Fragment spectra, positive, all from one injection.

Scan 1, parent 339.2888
#1 m/z = 81.0721, h = 3
#2 m/z = 83.0866, h = 4
#3 m/z = 93.0648, h = 2
#4 m/z = 95.0855, h = 5, assignment = C7H11+
#5 m/z = 97.1017, h = 10, assignment = C7H13+
#6 m/z = 121.1005, h = 4, assignment = C9H13+
#7 m/z = 123.1168, h = 2, assignment = C9H15+
#8 m/z = 135.1163, h = 3, assignment = C10H15+
#9 m/z = 337.2739, h = 6
#10 m/z = 339.2881, h = 100, assignment = C21H39O3+ precursor
Annotation: Ion formula C21H39O3+; adduct and structure open. Class: Glycerolipids. Possibly formed in the source. Confidence 1.00. Observed at 579 s.

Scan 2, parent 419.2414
#1 m/z = 95.0864, h = 9, assignment = C7H11+
#2 m/z = 197.0797, h = 100, assignment = C10H13O4+
#3 m/z = 219.1009, h = 10, assignment = C13H15O3+
#4 m/z = 231.0966, h = 12
#5 m/z = 235.0915, h = 10
#6 m/z = 237.1113, h = 9, assignment = C13H17O4+ (C11H18O2 lost)
#7 m/z = 251.1271, h = 9, assignment = C14H19O4+ (C10H16O2 lost)
#8 m/z = 263.1280, h = 10, assignment = C15H19O4+ (C9H16O2 lost)
#9 m/z = 401.2287, h = 23, assignment = C24H33O5+ (H2O lost)
#10 m/z = 419.2408, h = 42, assignment = C24H35O6+ precursor
Annotation: Ion formula C24H35O6+; adduct and structure open. Class: Prenol lipids. Confidence 1.00. Observed at 484 s.

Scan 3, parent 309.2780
#1 m/z = 95.0854, h = 45, assignment = C7H11+
#2 m/z = 109.1014, h = 25, assignment = C8H13+
#3 m/z = 121.1014, h = 25, assignment = C9H13+ (C11H24O2 lost)
#4 m/z = 133.0998, h = 35, assignment = C10H13+ (C10H24O2 lost)
#5 m/z = 147.1155, h = 31, assignment = C11H15+ (C9H22O2 lost)
#6 m/z = 163.1473, h = 25, assignment = C12H19+ (C8H18O2 lost)
#7 m/z = 245.2250, h = 79, assignment = C18H29+ (C2H8O2 lost)
#8 m/z = 263.2365, h = 99, assignment = C18H31O+ (C2H6O lost)
#9 m/z = 264.2376, h = 52
#10 m/z = 309.2768, h = 100, assignment = C20H37O2+ precursor
Annotation: Likely formula C20H36O2 ([M+H]+, ion C20H37O2+). Class: Fatty Acyls. Confidence 0.96. Observed at 588 s.

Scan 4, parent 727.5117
#1 m/z = 184.0726, h = 3
#2 m/z = 317.1764, h = 5
#3 m/z = 335.1897, h = 5
#4 m/z = 372.2415, h = 30
#5 m/z = 372.7421, h = 16
#6 m/z = 375.2487, h = 100, assignment = C21H36NaO4+
#7 m/z = 376.2530, h = 25
#8 m/z = 377.2547, h = 3
#9 m/z = 548.3749, h = 15
#10 m/z = 548.8757, h = 11
Annotation: Ion formula C42H72NaO8+; adduct and structure open. Confidence 0.96. Observed at 516 s.

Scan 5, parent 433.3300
#1 m/z = 119.0843, h = 22, assignment = C9H11+
#2 m/z = 162.0232, h = 12
#3 m/z = 163.1466, h = 6, assignment = C12H19+
#4 m/z = 175.1481, h = 10, assignment = C13H19+
#5 m/z = 237.2224, h = 7, assignment = C16H29O+ (C11H16O3 lost)
#6 m/z = 257.2276, h = 7, assignment = C19H29+ (C8H16O4 lost)
#7 m/z = 415.2111, h = 7
#8 m/z = 415.3196, h = 100, assignment = C27H43O3+ (H2O lost)
#9 m/z = 416.3219, h = 20
#10 m/z = 417.3278, h = 6
Annotation: Ion formula C27H45O4+; adduct and structure open. Class: Steroids and steroid derivatives. Confidence 0.99. Observed at 401 s.

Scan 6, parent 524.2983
#1 m/z = 104.1077, h = 5, assignment = C5H14NO+
#2 m/z = 184.0716, h = 9, assignment = C5H15NO4P+
#3 m/z = 339.2882, h = 100, assignment = C21H39O3+ (C3H8NO6P lost)
#4 m/z = 340.2918, h = 17
#5 m/z = 341.2978, h = 4
#6 m/z = 352.2835, h = 4, assignment = C21H38NO3+ (C3H9O6P lost)
#7 m/z = 387.2893, h = 10
#8 m/z = 478.3268, h = 5
#9 m/z = 496.3427, h = 4
#10 m/z = 524.3023, h = 16, assignment = C24H47NO9P+ precursor
Annotation: Ion formula C24H47NO9P+; adduct and structure open. Class: Glycerophospholipids. Confidence 1.00. Observed at 455 s.

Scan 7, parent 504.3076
#1 m/z = 81.0703, h = 5, assignment = C6H9+
#2 m/z = 95.0842, h = 5, assignment = C7H11+
#3 m/z = 104.1056, h = 4
#4 m/z = 216.0615, h = 4
#5 m/z = 361.2733, h = 12, assignment = C23H37O3+ (C2H10NO4P lost)
#6 m/z = 363.2888, h = 100, assignment = C23H39O3+ (C2H8NO4P lost)
#7 m/z = 364.2918, h = 26
#8 m/z = 501.3136, h = 4
#9 m/z = 502.3135, h = 7
#10 m/z = 504.3073, h = 26, assignment = C25H47NO7P+ precursor
Annotation: Fragments are those of a lysophosphatidylethanolamine. Mass fits LPE 20:3, C25H46NO7P, as [M+H]+. Observed at 446 s.

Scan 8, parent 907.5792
#1 m/z = 216.0628, h = 4
#2 m/z = 282.2812, h = 9
#3 m/z = 283.2834, h = 3
#4 m/z = 313.2723, h = 40, assignment = C19H37O3+
#5 m/z = 314.2768, h = 12
#6 m/z = 436.2824, h = 15
#7 m/z = 437.2894, h = 5
#8 m/z = 454.2918, h = 100
#9 m/z = 455.2958, h = 26
#10 m/z = 907.5754, h = 18, assignment = C42H89N2O14P2+ precursor
Annotation: Ion formula C42H89N2O14P2+; adduct and structure open. Class: Glycerophospholipids. Confidence 1.00. Observed at 451 s.

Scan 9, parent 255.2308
#1 m/z = 97.0652, h = 22, assignment = C6H9O+ (C10H22O lost)
#2 m/z = 97.1007, h = 21, assignment = C7H13+ (C9H18O2 lost)
#3 m/z = 135.1189, h = 18
#4 m/z = 139.1116, h = 26, assignment = C9H15O+ (C7H16O lost)
#5 m/z = 167.1421, h = 30, assignment = C11H19O+ (C5H12O lost)
#6 m/z = 171.1384, h = 20, assignment = C10H19O2+ (C6H12 lost)
#7 m/z = 219.2117, h = 47, assignment = C16H27+ (2 H2O lost)
#8 m/z = 237.2219, h = 100, assignment = C16H29O+ (H2O lost)
#9 m/z = 238.2257, h = 27
#10 m/z = 255.2325, h = 24, assignment = C16H31O2+ precursor
Annotation: Ion formula C16H31O2+; adduct and structure open. Confidence 1.00. Observed at 575 s.

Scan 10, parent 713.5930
#1 m/z = 121.1013, h = 8, assignment = C9H13+
#2 m/z = 135.1157, h = 9, assignment = C10H15+
#3 m/z = 247.2407, h = 25, assignment = C18H31+
#4 m/z = 265.2515, h = 88, assignment = C18H33O+
#5 m/z = 266.2554, h = 17
#6 m/z = 283.2640, h = 8, assignment = C18H35O2+
#7 m/z = 339.2881, h = 64, assignment = C21H39O3+
#8 m/z = 340.2921, h = 15
#9 m/z = 357.2987, h = 100, assignment = C21H41O4+
#10 m/z = 358.3027, h = 22
Annotation: Ion formula C42H81O8+; adduct and structure open. Class: Glycerolipids. Confidence 0.99. Observed at 592 s.

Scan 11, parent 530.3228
#1 m/z = 86.0984, h = 7
#2 m/z = 117.0687, h = 9, assignment = C9H9+
#3 m/z = 192.1443, h = 7
#4 m/z = 358.3076, h = 12, assignment = C24H40NO+ (C3H9O6P lost)
#5 m/z = 389.3018, h = 68, assignment = C25H41O3+ (C2H8NO4P lost)
#6 m/z = 491.2629, h = 7
#7 m/z = 512.3157, h = 25, assignment = C27H47NO6P+ (H2O lost)
#8 m/z = 527.3306, h = 14
#9 m/z = 528.3804, h = 9
#10 m/z = 530.3239, h = 100, assignment = C27H49NO7P+ precursor
Annotation: Ion formula C27H49NO7P+; adduct and structure open. Class: Glycerophospholipids. Confidence 0.94. Observed at 475 s.

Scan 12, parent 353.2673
#1 m/z = 81.0707, h = 18, assignment = C6H9+
#2 m/z = 95.0848, h = 19, assignment = C7H11+
#3 m/z = 107.0849, h = 13, assignment = C8H11+
#4 m/z = 109.1003, h = 13, assignment = C8H13+
#5 m/z = 123.1158, h = 10, assignment = C9H15+
#6 m/z = 243.2067, h = 24
#7 m/z = 261.2213, h = 100, assignment = C18H29O+ (C3H8O3 lost)
#8 m/z = 262.2206, h = 22
#9 m/z = 335.2574, h = 21, assignment = C21H35O3+ (H2O lost)
#10 m/z = 353.2674, h = 83, assignment = C21H37O4+ precursor
Annotation: Ion formula C21H37O4+; adduct and structure open. Class: Fatty Acyls. Confidence 1.00. Observed at 506 s.

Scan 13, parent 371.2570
#1 m/z = 145.1000, h = 5, assignment = C11H13+
#2 m/z = 159.1121, h = 5
#3 m/z = 183.1150, h = 6, assignment = C14H15+ (C10H20O3 lost)
#4 m/z = 245.1478, h = 5
#5 m/z = 259.1700, h = 5, assignment = C17H23O2+ (C7H12O lost)
#6 m/z = 335.2359, h = 6, assignment = C24H31O+ (2 H2O lost)
#7 m/z = 353.2452, h = 28, assignment = C24H33O2+ (H2O lost)
#8 m/z = 354.2477, h = 5
#9 m/z = 355.2631, h = 9
#10 m/z = 371.2570, h = 100, assignment = C24H35O3+ precursor
Annotation: Ion formula C24H35O3+; adduct and structure open. Class: Steroids and steroid derivatives. Possibly formed in the source. Confidence 0.99. Observed at 282 s.

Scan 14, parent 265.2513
#1 m/z = 81.0702, h = 7, assignment = C6H9+ (C12H24O lost)
#2 m/z = 83.0850, h = 9, assignment = C6H11+ (C12H22O lost)
#3 m/z = 123.1140, h = 7
#4 m/z = 135.1167, h = 13, assignment = C10H15+ (C8H18O lost)
#5 m/z = 149.1333, h = 11
#6 m/z = 151.1473, h = 6, assignment = C11H19+ (C7H14O lost)
#7 m/z = 163.1430, h = 7
#8 m/z = 205.0984, h = 10
#9 m/z = 247.2401, h = 31, assignment = C18H31+ (H2O lost)
#10 m/z = 265.2513, h = 100, assignment = C18H33O+ precursor
Annotation: Ion formula C18H33O+; adduct and structure open. Confidence 1.00. Observed at 510 s.

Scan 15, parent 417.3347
#1 m/z = 97.1007, h = 17, assignment = C7H13+
#2 m/z = 135.1168, h = 27, assignment = C10H15+
#3 m/z = 149.1301, h = 11
#4 m/z = 161.1324, h = 14, assignment = C12H17+
#5 m/z = 229.1979, h = 15
#6 m/z = 273.2548, h = 12, assignment = C20H33+ (C7H12O3 lost)
#7 m/z = 399.3273, h = 100, assignment = C27H43O2+ (H2O lost)
#8 m/z = 400.3244, h = 14
#9 m/z = 415.2642, h = 15
#10 m/z = 415.3051, h = 37
Annotation: Ion formula C27H45O3+; adduct and structure open. Class: Steroids and steroid derivatives. Confidence 1.00. Observed at 488 s.
Possible structures for C27H44O3 [M+H]+ (probability): 0.25 Calcitriol, C=C1C(=CC=C2CCCC3(C)C2CCC3C(C)CCCC(C)(C)O)CC(O)CC1O; 0.19 Secalciferol, C=C1CCC(O)CC1=CC=C1CCCC2(C)C1CCC2C(C)CCC(O)C(C)(C)O; 0.15 3-hydroxy-5-cholestenoic acid, CC(CCCC(C)C1CCC2C3CC=C4CC(O)CCC4(C)C3CCC12C)C(=O)O; 0.41 something else

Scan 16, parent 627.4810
#1 m/z = 322.2232, h = 11
#2 m/z = 322.7317, h = 6
#3 m/z = 325.2338, h = 100, assignment = C17H34NaO4+
#4 m/z = 326.2379, h = 16
#5 m/z = 473.3500, h = 9
#6 m/z = 473.8532, h = 8
#7 m/z = 625.4047, h = 2
Annotation: Ion formula C34H68NaO8+; adduct and structure open. Class: Glycerolipids. Confidence 0.99. Observed at 505 s.

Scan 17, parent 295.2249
#1 m/z = 93.0706, h = 11, assignment = C7H9+
#2 m/z = 95.0858, h = 19, assignment = C7H11+
#3 m/z = 107.0834, h = 17
#4 m/z = 137.1327, h = 9, assignment = C10H17+ (C8H14O3 lost)
#5 m/z = 179.1434, h = 16, assignment = C12H19O+ (C6H12O2 lost)
#6 m/z = 259.2074, h = 9
#7 m/z = 277.2135, h = 100, assignment = C18H29O2+ (H2O lost)
#8 m/z = 278.2219, h = 17, assignment = C18H30O2+•
#9 m/z = 279.2278, h = 25
#10 m/z = 295.2289, h = 22, assignment = C18H31O3+ precursor
Annotation: Ion formula C18H31O3+; adduct and structure open. Confidence 1.00. Observed at 473 s.

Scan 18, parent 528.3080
#1 m/z = 119.0845, h = 3
#2 m/z = 145.0998, h = 5, assignment = C11H13+
#3 m/z = 147.1168, h = 3
#4 m/z = 159.1171, h = 4, assignment = C12H15+
#5 m/z = 171.1147, h = 3
#6 m/z = 385.2733, h = 5, assignment = C25H37O3+ (C2H10NO4P lost)
#7 m/z = 387.2891, h = 100, assignment = C25H39O3+ (C2H8NO4P lost)
#8 m/z = 388.2921, h = 19
#9 m/z = 526.3093, h = 3
#10 m/z = 528.3083, h = 20, assignment = C27H47NO7P+ precursor
Annotation: LPE 22:5, C27H46NO7P, [M+H]+; lysophosphatidylethanolamine by its class-specific fragments. Observed at 442 s.

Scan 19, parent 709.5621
#1 m/z = 165.1627, h = 5, assignment = C12H21+
#2 m/z = 175.1478, h = 5, assignment = C13H19+
#3 m/z = 245.2249, h = 38, assignment = C18H29+
#4 m/z = 246.2279, h = 8
#5 m/z = 263.2357, h = 100, assignment = C18H31O+
#6 m/z = 264.2387, h = 17
#7 m/z = 337.2726, h = 34, assignment = C21H37O3+
#8 m/z = 338.2761, h = 8
#9 m/z = 355.2829, h = 33, assignment = C21H39O4+
#10 m/z = 356.2855, h = 6
Annotation: Ion formula C42H77O8+; adduct and structure open. Confidence 1.00. Observed at 551 s.

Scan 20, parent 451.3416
#1 m/z = 121.1012, h = 7, assignment = C9H13+
#2 m/z = 133.0987, h = 6
#3 m/z = 149.1328, h = 6, assignment = C11H17+
#4 m/z = 161.1294, h = 7
#5 m/z = 201.1618, h = 8, assignment = C15H21+
#6 m/z = 397.3098, h = 10, assignment = C27H41O2+ (3 H2O lost)
#7 m/z = 415.3187, h = 100, assignment = C27H43O3+ (2 H2O lost)
#8 m/z = 416.3228, h = 25
#9 m/z = 433.3278, h = 10, assignment = C27H45O4+ (H2O lost)
#10 m/z = 449.2542, h = 7
Annotation: Ion formula C27H47O5+; adduct and structure open. Class: Steroids and steroid derivatives. Confidence 0.94. Observed at 403 s.

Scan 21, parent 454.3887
#1 m/z = 85.0292, h = 23, assignment = C4H5O2+
#2 m/z = 95.0854, h = 2, assignment = C7H11+
#3 m/z = 144.1001, h = 3
#4 m/z = 163.1475, h = 1, assignment = C12H19+
#5 m/z = 283.1876, h = 2, assignment = C16H27O4+ (C11H25N lost)
#6 m/z = 311.2170, h = 1
#7 m/z = 325.2354, h = 1, assignment = C19H33O4+ (C8H19N lost)
#8 m/z = 395.3179, h = 4
#9 m/z = 396.3146, h = 1
#10 m/z = 454.3887, h = 100, assignment = C27H52NO4+ precursor
Annotation: Level 3: CAR 20:1 | C27H51NO4 | [M+H]+. The chain is known only by its carbons and double bonds. Observed at 538 s.

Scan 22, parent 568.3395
#1 m/z = 86.0964, h = 4
#2 m/z = 124.9990, h = 6, assignment = C2H6O4P+
#3 m/z = 146.9805, h = 5
#4 m/z = 184.0725, h = 100, assignment = C5H15NO4P+
#5 m/z = 185.0770, h = 6
#6 m/z = 507.2428, h = 5
#7 m/z = 566.3214, h = 10
#8 m/z = 568.3411, h = 38, assignment = C30H51NO7P+ precursor
Annotation: Ion formula C30H51NO7P+; adduct and structure open. Class: Glycerophospholipids. Confidence 0.99. Observed at 431 s.

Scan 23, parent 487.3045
#1 m/z = 95.0864, h = 8, assignment = C7H11+
#2 m/z = 169.0844, h = 8, assignment = C9H13O3+
#3 m/z = 175.1474, h = 7, assignment = C13H19+
#4 m/z = 197.0798, h = 100, assignment = C10H13O4+
#5 m/z = 231.0994, h = 11, assignment = C14H15O3+
#6 m/z = 237.1106, h = 10, assignment = C13H17O4+
#7 m/z = 251.1265, h = 8, assignment = C14H19O4+
#8 m/z = 469.2982, h = 20
#9 m/z = 485.3262, h = 26
#10 m/z = 487.3105, h = 35
Annotation: Ion formula C29H43O6+; adduct and structure open. Confidence 0.99. Observed at 576 s.

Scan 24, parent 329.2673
#1 m/z = 135.1150, h = 10
#2 m/z = 219.2090, h = 34, assignment = C16H27+ (C3H10O4 lost)
#3 m/z = 220.2146, h = 11
#4 m/z = 237.2199, h = 100, assignment = C16H29O+ (C3H8O3 lost)
#5 m/z = 238.2244, h = 14
#6 m/z = 255.2323, h = 13, assignment = C16H31O2+ (C3H6O2 lost)
#7 m/z = 311.2553, h = 58, assignment = C19H35O3+ (H2O lost)
#8 m/z = 312.2625, h = 8
#9 m/z = 327.3799, h = 54
#10 m/z = 329.2664, h = 26, assignment = C19H37O4+ precursor
Annotation: Ion formula C19H37O4+; adduct and structure open. Confidence 1.00. Observed at 525 s.

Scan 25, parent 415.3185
#1 m/z = 119.0845, h = 10, assignment = C9H11+
#2 m/z = 159.1134, h = 15
#3 m/z = 199.1472, h = 12, assignment = C15H19+
#4 m/z = 213.1602, h = 10
#5 m/z = 227.1796, h = 8, assignment = C17H23+ (C10H20O3 lost)
#6 m/z = 379.2952, h = 8
#7 m/z = 397.3084, h = 100, assignment = C27H41O2+ (H2O lost)
#8 m/z = 398.3146, h = 20
#9 m/z = 413.3037, h = 14
#10 m/z = 415.3183, h = 62, assignment = C27H43O3+ precursor
Annotation: Ion formula C27H43O3+; adduct and structure open. Class: Steroids and steroid derivatives. Confidence 1.00. Observed at 355 s.

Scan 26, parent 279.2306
#1 m/z = 81.0705, h = 30, assignment = C6H9+ (C12H22O2 lost)
#2 m/z = 95.0856, h = 26, assignment = C7H11+ (C11H20O2 lost)
#3 m/z = 97.1023, h = 13
#4 m/z = 109.1001, h = 44, assignment = C8H13+ (C10H18O2 lost)
#5 m/z = 113.0591, h = 8, assignment = C6H9O2+ (C12H22 lost)
#6 m/z = 121.0997, h = 8, assignment = C9H13+ (C9H18O2 lost)
#7 m/z = 123.1152, h = 25, assignment = C9H15+ (C9H16O2 lost)
#8 m/z = 137.1357, h = 15
#9 m/z = 177.1245, h = 9
#10 m/z = 279.2296, h = 100, assignment = C18H31O2+ precursor
Annotation: Ion formula C18H31O2+; adduct and structure open. Confidence 1.00. Observed at 555 s.

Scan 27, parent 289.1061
#1 m/z = 107.0479, h = 100, assignment = C7H7O+ (C9H10O4 lost)
#2 m/z = 108.0506, h = 10
#3 m/z = 129.0711, h = 7
#4 m/z = 149.0605, h = 16, assignment = C9H9O2+ (C7H8O3 lost)
#5 m/z = 167.0317, h = 21
#6 m/z = 183.0650, h = 68, assignment = C9H11O4+ (C7H6O lost)
#7 m/z = 234.1303, h = 9
#8 m/z = 279.1551, h = 15
#9 m/z = 287.0880, h = 14
#10 m/z = 289.1062, h = 94, assignment = C16H17O5+ precursor
Annotation: Likely formula C16H16O5 ([M+H]+, ion C16H17O5+). Class: Linear 1,3-diarylpropanoids. Confidence 0.93. Observed at 322 s.
Possible structures for C16H16O5 [M+H]+ (probability): 0.39 Asebogenin, COc1cc(O)c(C(=O)CCc2ccc(O)cc2)c(O)c1; 0.08 COc1cc(O)cc(O)c1C(=O)CCc1ccc(O)cc1; 0.53 something else

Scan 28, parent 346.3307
#1 m/z = 83.0847, h = 2, assignment = C6H11+
#2 m/z = 109.0993, h = 3
#3 m/z = 281.3021, h = 2
#4 m/z = 292.3024, h = 2
#5 m/z = 298.3149, h = 3
#6 m/z = 310.3080, h = 13, assignment = C20H40NO+ (2 H2O lost)
#7 m/z = 311.3132, h = 4
#8 m/z = 328.3207, h = 10, assignment = C20H42NO2+ (H2O lost)
#9 m/z = 329.3241, h = 3
#10 m/z = 346.3296, h = 100, assignment = C20H44NO3+ precursor
Annotation: Ion formula C20H44NO3+; adduct and structure open. Confidence 0.92. Observed at 448 s.

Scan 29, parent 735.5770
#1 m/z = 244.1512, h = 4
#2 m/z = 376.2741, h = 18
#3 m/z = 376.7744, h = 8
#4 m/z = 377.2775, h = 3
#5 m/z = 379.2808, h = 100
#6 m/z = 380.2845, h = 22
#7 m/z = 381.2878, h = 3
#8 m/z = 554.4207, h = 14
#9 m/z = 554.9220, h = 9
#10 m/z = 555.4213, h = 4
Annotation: Ion formula C42H80NaO8+; adduct and structure open. Class: Glycerolipids. Confidence 0.95. Observed at 583 s.

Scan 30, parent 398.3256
#1 m/z = 81.0359, h = 2
#2 m/z = 83.0850, h = 3, assignment = C6H11+
#3 m/z = 85.0289, h = 34, assignment = C4H5O2+
#4 m/z = 98.1052, h = 2
#5 m/z = 109.0978, h = 3
#6 m/z = 144.1012, h = 4, assignment = C7H14NO2+
#7 m/z = 329.1949, h = 5
#8 m/z = 339.2560, h = 2
#9 m/z = 396.2791, h = 3
#10 m/z = 398.3272, h = 100, assignment = C23H44NO4+ precursor
Annotation: Ion formula C23H44NO4+; adduct and structure open. Class: Fatty Acyls. Confidence 1.00. Observed at 439 s.

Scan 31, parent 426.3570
#1 m/z = 83.0886, h = 1
#2 m/z = 85.0289, h = 11, assignment = C4H5O2+
#3 m/z = 86.0315, h = 1
#4 m/z = 144.1022, h = 1, assignment = C7H14NO2+
#5 m/z = 265.2528, h = 1, assignment = C18H33O+ (C7H15NO3 lost)
#6 m/z = 283.1879, h = 1, assignment = C16H27O4+ (C9H21N lost)
#7 m/z = 367.2833, h = 2, assignment = C22H39O4+ (C3H9N lost)
#8 m/z = 368.2898, h = 1
#9 m/z = 426.3571, h = 100, assignment = C25H48NO4+ precursor
Annotation: Ion formula C25H48NO4+; adduct and structure open. Class: Fatty Acyls. Confidence 1.00. Observed at 491 s.

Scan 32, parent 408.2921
#1 m/z = 81.0703, h = 25, assignment = C6H9+
#2 m/z = 95.0849, h = 15, assignment = C7H11+
#3 m/z = 109.1008, h = 19, assignment = C8H13+
#4 m/z = 121.1010, h = 24, assignment = C9H13+
#5 m/z = 123.1171, h = 17, assignment = C9H15+
#6 m/z = 135.1159, h = 13, assignment = C10H15+
#7 m/z = 136.0420, h = 100, assignment = C4H10NO2S+
#8 m/z = 137.1312, h = 12, assignment = C10H17+
#9 m/z = 149.1316, h = 28, assignment = C11H17+
#10 m/z = 408.2924, h = 52, assignment = C24H42NO2S+ precursor
Annotation: Likely formula C24H41NO2S ([M+H]+, ion C24H42NO2S+). Class: Prenol lipids. Confidence 0.96. Observed at 488 s.
Possible structures for C24H41NO2S [M+H]+ (probability): 0.33 COC(=O)C(N)CSCC=C(C)CCC=C(C)CCC=C(C)CCC=C(C)C; 0.05 COC(=O)C(CS)NCC=C(C)CCC=C(C)CCC=C(C)CCC=C(C)C; 0.03 COC(=O)C(N)CSC(C=C(C)CCC=C(C)C)CC=C(C)CCC=C(C)C; 0.59 something else

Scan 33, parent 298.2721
#1 m/z = 95.0853, h = 17, assignment = C7H11+
#2 m/z = 111.0816, h = 7
#3 m/z = 188.1305, h = 6
#4 m/z = 218.1147, h = 9
#5 m/z = 227.1277, h = 7
#6 m/z = 280.2279, h = 12
#7 m/z = 280.2631, h = 100, assignment = C18H34NO+ (H2O lost)
#8 m/z = 281.2679, h = 18
#9 m/z = 285.1509, h = 9
#10 m/z = 298.2735, h = 22, assignment = C18H36NO2+ precursor
Annotation: Ion formula C18H36NO2+; adduct and structure open. Confidence 0.98. Observed at 381 s.

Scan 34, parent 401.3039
#1 m/z = 121.1043, h = 13
#2 m/z = 147.1173, h = 10, assignment = C11H15+
#3 m/z = 177.1287, h = 16
#4 m/z = 199.1442, h = 11
#5 m/z = 213.1640, h = 11, assignment = C16H21+ (C10H20O3 lost)
#6 m/z = 371.3062, h = 11
#7 m/z = 383.2945, h = 100, assignment = C26H39O2+ (H2O lost)
#8 m/z = 399.2207, h = 18
#9 m/z = 399.2543, h = 11
#10 m/z = 401.3062, h = 56, assignment = C26H41O3+ precursor
Annotation: Ion formula C26H41O3+; adduct and structure open. Confidence 0.98. Observed at 394 s.

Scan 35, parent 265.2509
#1 m/z = 95.0854, h = 6, assignment = C7H11+ (C11H22O lost)
#2 m/z = 97.1016, h = 4, assignment = C7H13+ (C11H20O lost)
#3 m/z = 109.1022, h = 5
#4 m/z = 111.1155, h = 4, assignment = C8H15+ (C10H18O lost)
#5 m/z = 121.1003, h = 9, assignment = C9H13+ (C9H20O lost)
#6 m/z = 123.1165, h = 4, assignment = C9H15+ (C9H18O lost)
#7 m/z = 135.1144, h = 7
#8 m/z = 149.1328, h = 3, assignment = C11H17+ (C7H16O lost)
#9 m/z = 247.2406, h = 11, assignment = C18H31+ (H2O lost)
#10 m/z = 265.2510, h = 100, assignment = C18H33O+ precursor
Annotation: Ion formula C18H33O+; adduct and structure open. Class: Fatty Acyls. Possibly formed in the source. Confidence 1.00. Observed at 590 s.

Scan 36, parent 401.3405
#1 m/z = 97.0649, h = 15, assignment = C6H9O+
#2 m/z = 109.0645, h = 10, assignment = C7H9O+
#3 m/z = 119.0850, h = 3, assignment = C9H11+
#4 m/z = 123.0791, h = 3, assignment = C8H11O+
#5 m/z = 177.1268, h = 4, assignment = C12H17O+
#6 m/z = 191.1422, h = 3, assignment = C13H19O+
#7 m/z = 281.2230, h = 3
#8 m/z = 299.2360, h = 6, assignment = C21H31O+ (C6H14O lost)
#9 m/z = 383.3336, h = 9
#10 m/z = 401.3390, h = 100, assignment = C27H45O2+ precursor
Annotation: Likely formula C27H44O2 ([M+H]+, ion C27H45O2+). Class: Steroids and steroid derivatives. Confidence 0.98. Observed at 592 s.
Possible structures for C27H44O2 [M+H]+ (probability): 0.24 CC(C)CC(O)CC(C)C1CCC2C3CCC4=CC(=O)CCC4(C)C3CCC12C; 0.08 CC(C)CCC(O)C(C)C1CCC2C3CCC4=CC(=O)CCC4(C)C3CCC12C; 0.05 CC(C)CCCC(C)C1(O)CCC2C3CCC4=CC(=O)CCC4(C)C3CCC21C; 0.03 CC(C)C(O)CCC(C)C1CCC2C3CCC4=CC(=O)CCC4(C)C3CCC12C (in silico); 0.60 something else

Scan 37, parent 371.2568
#1 m/z = 119.0851, h = 10, assignment = C9H11+
#2 m/z = 133.0998, h = 12, assignment = C10H13+
#3 m/z = 159.1165, h = 12, assignment = C12H15+
#4 m/z = 243.1773, h = 8
#5 m/z = 261.1775, h = 9
#6 m/z = 335.2357, h = 26, assignment = C24H31O+ (2 H2O lost)
#7 m/z = 353.2467, h = 47, assignment = C24H33O2+ (H2O lost)
#8 m/z = 354.2471, h = 17
#9 m/z = 355.2610, h = 37
#10 m/z = 371.2582, h = 100, assignment = C24H35O3+ precursor
Annotation: Ion formula C24H35O3+; adduct and structure open. Confidence 1.00. Observed at 314 s.

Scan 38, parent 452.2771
#1 m/z = 104.1066, h = 39, assignment = C5H14NO+
#2 m/z = 124.9988, h = 8, assignment = C2H6O4P+
#3 m/z = 184.0722, h = 24, assignment = C5H15NO4P+
#4 m/z = 216.0631, h = 5, assignment = C5H15NO6P+
#5 m/z = 280.2619, h = 12, assignment = C18H34NO+ (C3H9O6P lost)
#6 m/z = 311.2563, h = 100, assignment = C19H35O3+ (C2H8NO4P lost)
#7 m/z = 312.2581, h = 10
#8 m/z = 391.2207, h = 5, assignment = C19H36O6P+ (C2H7NO lost)
#9 m/z = 434.2674, h = 14, assignment = C21H41NO6P+ (H2O lost)
#10 m/z = 452.2772, h = 70, assignment = C21H43NO7P+ precursor
Annotation: Ion formula C21H43NO7P+; adduct and structure open. Class: Glycerophospholipids. Confidence 1.00. Observed at 414 s.

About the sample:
Sample origin: Mus musculus
Acquired on: maXis
Preparation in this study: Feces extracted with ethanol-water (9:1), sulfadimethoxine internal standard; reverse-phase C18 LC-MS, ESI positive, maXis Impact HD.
Material: feces
Method: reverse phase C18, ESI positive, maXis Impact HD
Time: 11 months
Strain: C57Bl/6
Health: NASH, obesity, HCC
Treatment: high-fat diet
Antibiotics: none
Genotype: wild type
Extract: ethanol-water (9:1)
Project: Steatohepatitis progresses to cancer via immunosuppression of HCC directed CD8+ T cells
